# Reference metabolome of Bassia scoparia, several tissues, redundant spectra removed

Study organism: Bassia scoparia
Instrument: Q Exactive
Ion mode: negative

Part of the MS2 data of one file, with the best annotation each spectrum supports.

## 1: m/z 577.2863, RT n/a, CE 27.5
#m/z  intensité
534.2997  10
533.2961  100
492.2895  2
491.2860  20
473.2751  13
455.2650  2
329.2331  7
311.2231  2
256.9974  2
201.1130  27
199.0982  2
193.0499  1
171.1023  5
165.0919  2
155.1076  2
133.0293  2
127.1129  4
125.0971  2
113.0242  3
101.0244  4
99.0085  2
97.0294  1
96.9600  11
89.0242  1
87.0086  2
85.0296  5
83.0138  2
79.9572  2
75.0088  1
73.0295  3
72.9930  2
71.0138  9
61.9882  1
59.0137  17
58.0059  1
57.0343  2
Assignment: Ion formula C27H45O13-; adduct and structure open.
Assigned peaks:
533.2961 = C26H45O11-
491.2860 = C24H43O10-
473.2751 = C24H41O9-
329.2331 = C18H33O5-
201.1130 = C10H17O4-
171.1023 = C9H15O3-
127.1129 = C8H15O-
101.0244 = C4H5O3-
85.0296 = C4H5O2-
71.0138 = C3H3O2-
59.0137 = C2H3O2-

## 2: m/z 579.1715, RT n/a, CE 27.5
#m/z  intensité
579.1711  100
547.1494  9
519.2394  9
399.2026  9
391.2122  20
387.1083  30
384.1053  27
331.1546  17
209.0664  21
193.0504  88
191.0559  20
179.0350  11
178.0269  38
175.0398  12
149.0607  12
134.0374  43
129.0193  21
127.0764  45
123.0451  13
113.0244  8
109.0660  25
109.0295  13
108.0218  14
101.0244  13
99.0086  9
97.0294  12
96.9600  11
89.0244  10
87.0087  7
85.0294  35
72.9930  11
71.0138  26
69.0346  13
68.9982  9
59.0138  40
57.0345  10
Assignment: C27H31O14-; most likely C27H32O14 as [M-H]-. No structure assigned.
Assigned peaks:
579.1711 = C27H31O14- precursor
387.1083 = C20H19O8-
209.0664 = C7H13O7-
193.0504 = C10H9O4-
191.0559 = C7H11O6-
179.0350 = C9H7O4-
178.0269 = C9H6O4-•
175.0398 = C10H7O3-
149.0607 = C9H9O2-
134.0374 = C8H6O2-•
129.0193 = C5H5O4-
127.0764 = C7H11O2-
123.0451 = C7H7O2-
113.0244 = C5H5O3-
109.0660 = C7H9O-
109.0295 = C6H5O2-
108.0218 = C6H4O2-•
101.0244 = C4H5O3-
99.0086 = C4H3O3-
97.0294 = C5H5O2-
89.0244 = C3H5O3-
87.0087 = C3H3O3-
85.0294 = C4H5O2-
72.9930 = C2HO3-
71.0138 = C3H3O2-
69.0346 = C4H5O-
68.9982 = C3HO2-
59.0138 = C2H3O2-
57.0345 = C3H5O-

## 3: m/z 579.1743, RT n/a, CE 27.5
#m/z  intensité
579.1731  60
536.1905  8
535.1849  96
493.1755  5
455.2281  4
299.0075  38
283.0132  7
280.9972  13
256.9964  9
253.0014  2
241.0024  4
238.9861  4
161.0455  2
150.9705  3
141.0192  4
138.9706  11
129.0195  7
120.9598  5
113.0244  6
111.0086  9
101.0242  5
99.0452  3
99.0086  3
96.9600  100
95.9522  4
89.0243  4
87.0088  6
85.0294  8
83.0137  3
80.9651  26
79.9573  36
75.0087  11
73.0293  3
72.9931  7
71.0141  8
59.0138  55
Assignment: C24H35O14S-; most likely C24H36O14S as [M-H]-. No structure assigned.
Assigned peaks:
579.1731 = C24H35O14S- precursor
535.1849 = C23H35O12S-
493.1755 = C21H33O11S-
299.0075 = C8H11O10S-
283.0132 = C8H11O9S-
280.9972 = C8H9O9S-
138.9706 = C2H3O5S-
129.0195 = C5H5O4-
120.9598 = C2HO4S-
113.0244 = C5H5O3-
111.0086 = C5H3O3-
101.0242 = C4H5O3-
96.9600 = HO4S-
87.0088 = C3H3O3-
85.0294 = C4H5O2-
80.9651 = HO3S-
75.0087 = C2H3O3-
72.9931 = C2HO3-
71.0141 = C3H3O2-
59.0138 = C2H3O2-

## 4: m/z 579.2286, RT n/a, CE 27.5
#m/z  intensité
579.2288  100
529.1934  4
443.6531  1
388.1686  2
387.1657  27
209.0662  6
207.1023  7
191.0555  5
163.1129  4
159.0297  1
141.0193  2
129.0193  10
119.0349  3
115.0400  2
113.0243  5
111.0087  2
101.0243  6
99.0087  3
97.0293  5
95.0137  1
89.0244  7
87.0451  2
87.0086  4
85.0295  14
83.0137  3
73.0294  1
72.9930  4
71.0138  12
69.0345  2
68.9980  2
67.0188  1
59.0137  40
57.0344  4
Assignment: C25H39O15-; most likely C25H40O15 as [M-H]-. No structure assigned.
Assigned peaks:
579.2288 = C25H39O15- precursor
529.1934 = C24H33O13-
387.1657 = C18H27O9-
209.0662 = C7H13O7-
207.1023 = C12H15O3-
191.0555 = C7H11O6-
163.1129 = C11H15O-
141.0193 = C6H5O4-
129.0193 = C5H5O4-
119.0349 = C4H7O4-
115.0400 = C5H7O3-
113.0243 = C5H5O3-
111.0087 = C5H3O3-
101.0243 = C4H5O3-
99.0087 = C4H3O3-
97.0293 = C5H5O2-
89.0244 = C3H5O3-
87.0451 = C4H7O2-
87.0086 = C3H3O3-
85.0295 = C4H5O2-
83.0137 = C4H3O2-
72.9930 = C2HO3-
71.0138 = C3H3O2-
69.0345 = C4H5O-
68.9980 = C3HO2-
59.0137 = C2H3O2-
57.0344 = C3H5O-

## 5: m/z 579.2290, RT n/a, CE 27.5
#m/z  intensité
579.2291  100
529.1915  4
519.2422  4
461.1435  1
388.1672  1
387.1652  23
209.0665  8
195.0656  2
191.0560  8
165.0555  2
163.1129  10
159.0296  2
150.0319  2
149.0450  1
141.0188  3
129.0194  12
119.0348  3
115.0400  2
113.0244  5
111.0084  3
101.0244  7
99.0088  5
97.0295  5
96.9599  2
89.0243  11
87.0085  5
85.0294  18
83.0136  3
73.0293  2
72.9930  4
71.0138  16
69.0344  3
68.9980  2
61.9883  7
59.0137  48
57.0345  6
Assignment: Ion formula C25H39O15-; adduct and structure open.
Assigned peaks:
579.2291 = C25H39O15- precursor
209.0665 = C7H13O7-
191.0560 = C7H11O6-
165.0555 = C9H9O3-
163.1129 = C11H15O-
159.0296 = C6H7O5-
141.0188 = C6H5O4-
129.0194 = C5H5O4-
119.0348 = C4H7O4-
115.0400 = C5H7O3-
113.0244 = C5H5O3-
111.0084 = C5H3O3-
101.0244 = C4H5O3-
99.0088 = C4H3O3-
97.0295 = C5H5O2-
89.0243 = C3H5O3-
87.0085 = C3H3O3-
85.0294 = C4H5O2-
83.0136 = C4H3O2-
72.9930 = C2HO3-
71.0138 = C3H3O2-
69.0344 = C4H5O-
59.0137 = C2H3O2-
57.0345 = C3H5O-

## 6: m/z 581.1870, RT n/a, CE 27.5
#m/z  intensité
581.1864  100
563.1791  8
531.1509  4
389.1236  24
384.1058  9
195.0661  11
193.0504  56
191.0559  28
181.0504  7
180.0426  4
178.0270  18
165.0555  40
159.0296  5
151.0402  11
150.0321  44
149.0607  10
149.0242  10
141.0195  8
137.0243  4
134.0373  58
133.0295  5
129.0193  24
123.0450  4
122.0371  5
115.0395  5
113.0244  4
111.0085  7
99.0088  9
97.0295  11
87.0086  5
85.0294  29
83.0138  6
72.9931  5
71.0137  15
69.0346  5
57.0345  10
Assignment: Ion formula C27H33O14-; adduct and structure open.
Assigned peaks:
581.1864 = C27H33O14- precursor
563.1791 = C27H31O13-
531.1509 = C26H27O12-
384.1058 = C17H20O10-•
195.0661 = C10H11O4-
193.0504 = C10H9O4-
191.0559 = C7H11O6-
181.0504 = C9H9O4-
178.0270 = C9H6O4-•
165.0555 = C9H9O3-
159.0296 = C6H7O5-
151.0402 = C8H7O3-
150.0321 = C8H6O3-•
149.0607 = C9H9O2-
149.0242 = C8H5O3-
141.0195 = C6H5O4-
137.0243 = C7H5O3-
134.0373 = C8H6O2-•
133.0295 = C8H5O2-
129.0193 = C5H5O4-
123.0450 = C7H7O2-
115.0395 = C5H7O3-
113.0244 = C5H5O3-
111.0085 = C5H3O3-
99.0088 = C4H3O3-
97.0295 = C5H5O2-
87.0086 = C3H3O3-
85.0294 = C4H5O2-
83.0138 = C4H3O2-
72.9931 = C2HO3-
71.0137 = C3H3O2-
69.0346 = C4H5O-
57.0345 = C3H5O-

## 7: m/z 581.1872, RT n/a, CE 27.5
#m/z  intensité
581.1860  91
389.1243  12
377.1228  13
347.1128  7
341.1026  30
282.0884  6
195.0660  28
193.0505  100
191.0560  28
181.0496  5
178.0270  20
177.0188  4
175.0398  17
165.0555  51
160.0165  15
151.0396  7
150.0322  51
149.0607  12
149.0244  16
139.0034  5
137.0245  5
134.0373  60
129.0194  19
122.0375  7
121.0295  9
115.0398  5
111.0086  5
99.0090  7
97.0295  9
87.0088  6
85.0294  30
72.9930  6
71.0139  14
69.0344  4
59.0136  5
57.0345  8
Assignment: C27H33O14-; most likely C27H34O14 as [M-H]-. No structure assigned.
Assigned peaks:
581.1860 = C27H33O14- precursor
389.1243 = C20H21O8-
195.0660 = C10H11O4-
193.0505 = C10H9O4-
191.0560 = C7H11O6-
178.0270 = C9H6O4-•
175.0398 = C10H7O3-
165.0555 = C9H9O3-
151.0396 = C8H7O3-
150.0322 = C8H6O3-•
149.0607 = C9H9O2-
149.0244 = C8H5O3-
137.0245 = C7H5O3-
134.0373 = C8H6O2-•
129.0194 = C5H5O4-
121.0295 = C7H5O2-
115.0398 = C5H7O3-
111.0086 = C5H3O3-
99.0090 = C4H3O3-
97.0295 = C5H5O2-
87.0088 = C3H3O3-
85.0294 = C4H5O2-
72.9930 = C2HO3-
71.0139 = C3H3O2-
59.0136 = C2H3O2-
57.0345 = C3H5O-

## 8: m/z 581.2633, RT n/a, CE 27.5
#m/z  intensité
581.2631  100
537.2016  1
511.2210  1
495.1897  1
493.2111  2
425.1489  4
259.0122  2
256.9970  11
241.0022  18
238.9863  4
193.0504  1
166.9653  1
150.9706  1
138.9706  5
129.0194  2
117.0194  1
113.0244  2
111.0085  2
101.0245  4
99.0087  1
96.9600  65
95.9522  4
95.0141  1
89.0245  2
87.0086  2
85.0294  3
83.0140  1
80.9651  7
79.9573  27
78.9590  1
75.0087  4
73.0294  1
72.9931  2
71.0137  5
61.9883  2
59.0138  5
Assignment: C26H45O12S-; most likely C26H46O12S as [M-H]-. No structure assigned.
Assigned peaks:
581.2631 = C26H45O12S- precursor
425.1489 = C17H29O10S-
256.9970 = C6H9O9S-
241.0022 = C6H9O8S-
238.9863 = C6H7O8S-
138.9706 = C2H3O5S-
101.0245 = C4H5O3-
96.9600 = HO4S-
85.0294 = C4H5O2-
80.9651 = HO3S-
75.0087 = C2H3O3-
71.0137 = C3H3O2-
59.0138 = C2H3O2-

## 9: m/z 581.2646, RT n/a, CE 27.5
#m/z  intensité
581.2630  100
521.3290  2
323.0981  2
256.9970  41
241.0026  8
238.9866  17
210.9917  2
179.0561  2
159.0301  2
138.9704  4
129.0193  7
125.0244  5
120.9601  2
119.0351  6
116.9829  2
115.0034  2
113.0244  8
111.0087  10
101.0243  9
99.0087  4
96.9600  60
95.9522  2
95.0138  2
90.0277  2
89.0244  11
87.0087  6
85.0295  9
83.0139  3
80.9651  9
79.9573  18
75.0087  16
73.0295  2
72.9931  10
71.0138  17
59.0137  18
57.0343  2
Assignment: C26H45O12S-; most likely C26H46O12S as [M-H]-. No structure assigned.
Assigned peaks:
581.2630 = C26H45O12S- precursor
256.9970 = C6H9O9S-
241.0026 = C6H9O8S-
238.9866 = C6H7O8S-
210.9917 = C5H7O7S-
159.0301 = C6H7O5-
138.9704 = C2H3O5S-
129.0193 = C5H5O4-
125.0244 = C6H5O3-
119.0351 = C4H7O4-
113.0244 = C5H5O3-
111.0087 = C5H3O3-
101.0243 = C4H5O3-
99.0087 = C4H3O3-
96.9600 = HO4S-
89.0244 = C3H5O3-
87.0087 = C3H3O3-
85.0295 = C4H5O2-
83.0139 = C4H3O2-
80.9651 = HO3S-
75.0087 = C2H3O3-
72.9931 = C2HO3-
71.0138 = C3H3O2-
59.0137 = C2H3O2-

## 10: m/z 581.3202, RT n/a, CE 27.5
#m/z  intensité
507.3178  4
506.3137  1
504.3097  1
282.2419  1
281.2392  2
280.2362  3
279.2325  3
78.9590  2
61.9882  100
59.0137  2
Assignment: No confident match or formula.

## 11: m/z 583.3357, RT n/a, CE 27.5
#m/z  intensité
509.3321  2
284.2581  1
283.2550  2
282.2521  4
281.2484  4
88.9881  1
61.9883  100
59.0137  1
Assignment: Unassigned.

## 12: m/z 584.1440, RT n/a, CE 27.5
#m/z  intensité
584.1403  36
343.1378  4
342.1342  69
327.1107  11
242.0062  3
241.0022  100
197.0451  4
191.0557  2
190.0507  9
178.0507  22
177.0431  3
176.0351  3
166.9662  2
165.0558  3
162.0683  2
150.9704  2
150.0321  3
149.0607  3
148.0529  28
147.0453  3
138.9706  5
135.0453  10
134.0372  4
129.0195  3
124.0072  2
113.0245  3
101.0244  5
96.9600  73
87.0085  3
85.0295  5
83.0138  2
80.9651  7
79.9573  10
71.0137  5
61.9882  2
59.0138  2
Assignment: Ion formula C25H30NO13S-; adduct and structure open.
Assigned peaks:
584.1403 = C25H30NO13S- precursor
190.0507 = C10H8NO3-
178.0507 = C9H8NO3-
148.0529 = C9H8O2-•
138.9706 = C2H3O5S-
135.0453 = C8H7O2-
101.0244 = C4H5O3-
96.9600 = HO4S-
85.0295 = C4H5O2-
80.9651 = HO3S-
71.0137 = C3H3O2-
